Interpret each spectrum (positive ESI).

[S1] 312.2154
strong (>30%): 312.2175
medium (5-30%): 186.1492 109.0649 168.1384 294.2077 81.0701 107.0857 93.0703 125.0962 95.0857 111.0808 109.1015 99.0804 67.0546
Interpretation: Ion formula C17H30NO4+; adduct and structure open. Eluted at 4.3 min.

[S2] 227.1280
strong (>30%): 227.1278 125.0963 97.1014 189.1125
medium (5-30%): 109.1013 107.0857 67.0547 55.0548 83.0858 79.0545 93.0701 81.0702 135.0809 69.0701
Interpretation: Ion formula C12H19O4+; adduct and structure open. Eluted at 4.4 min.

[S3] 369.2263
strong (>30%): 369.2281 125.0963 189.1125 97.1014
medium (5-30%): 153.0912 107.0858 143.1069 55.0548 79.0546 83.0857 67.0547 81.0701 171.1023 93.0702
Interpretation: Ion formula C20H33O6+; adduct and structure open. Eluted at 4.4 min.

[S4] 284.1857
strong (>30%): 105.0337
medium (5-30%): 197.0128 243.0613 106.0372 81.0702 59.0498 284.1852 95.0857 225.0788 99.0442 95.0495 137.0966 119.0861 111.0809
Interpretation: Ion C15H26NO4+, likely [M+NH4]+ of C15H22O4; structure open. Eluted at 4.3 min.

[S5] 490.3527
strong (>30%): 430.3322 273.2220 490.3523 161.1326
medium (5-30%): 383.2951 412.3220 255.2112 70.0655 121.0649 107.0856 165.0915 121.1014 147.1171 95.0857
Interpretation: Ion formula C29H48NO5+; adduct and structure open. Likely class: Steroids and steroid derivatives. Eluted at 4.3 min.

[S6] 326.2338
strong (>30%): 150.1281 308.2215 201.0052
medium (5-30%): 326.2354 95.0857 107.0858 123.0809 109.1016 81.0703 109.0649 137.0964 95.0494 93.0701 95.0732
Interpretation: Ion formula C18H32NO4+; adduct and structure open. Eluted at 4.3 min.

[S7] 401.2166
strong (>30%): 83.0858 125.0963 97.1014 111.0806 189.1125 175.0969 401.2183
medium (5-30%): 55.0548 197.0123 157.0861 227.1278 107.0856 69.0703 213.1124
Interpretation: Ion formula probably C20H33O8+. Eluted at 4.3 min.

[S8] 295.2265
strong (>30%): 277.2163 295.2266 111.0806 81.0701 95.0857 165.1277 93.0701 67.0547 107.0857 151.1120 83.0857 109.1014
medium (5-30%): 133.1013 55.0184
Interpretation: Ion formula C18H31O3+; adduct and structure open. Eluted at 4.4 min.

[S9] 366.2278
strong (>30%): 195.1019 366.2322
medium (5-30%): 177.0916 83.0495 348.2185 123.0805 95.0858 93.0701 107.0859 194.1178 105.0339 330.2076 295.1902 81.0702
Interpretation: No confident match or formula. Eluted at 4.3 min.

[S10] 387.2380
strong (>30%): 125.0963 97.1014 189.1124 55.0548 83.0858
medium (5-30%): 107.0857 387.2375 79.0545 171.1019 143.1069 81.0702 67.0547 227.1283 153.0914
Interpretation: Ion formula C20H35O7+; adduct and structure open. Eluted at 4.4 min.

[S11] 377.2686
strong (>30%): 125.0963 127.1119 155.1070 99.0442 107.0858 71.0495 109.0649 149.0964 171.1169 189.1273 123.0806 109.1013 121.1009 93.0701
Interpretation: Ion formula C23H37O4+; adduct and structure open. This ion alone may not settle the call. Eluted at 4.3 min.

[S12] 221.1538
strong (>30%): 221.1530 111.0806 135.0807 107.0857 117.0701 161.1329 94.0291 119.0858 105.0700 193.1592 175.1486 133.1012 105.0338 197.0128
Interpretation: Ion formula C14H21O2+; adduct and structure open. Eluted at 4.3 min.

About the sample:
Sample origin: Homo sapiens
Acquired on: Q Exactive
Swab type: S3
Method: C18 RP-UHPLC Q Exactive positive
Material: feces
Extract: 100% water
Title: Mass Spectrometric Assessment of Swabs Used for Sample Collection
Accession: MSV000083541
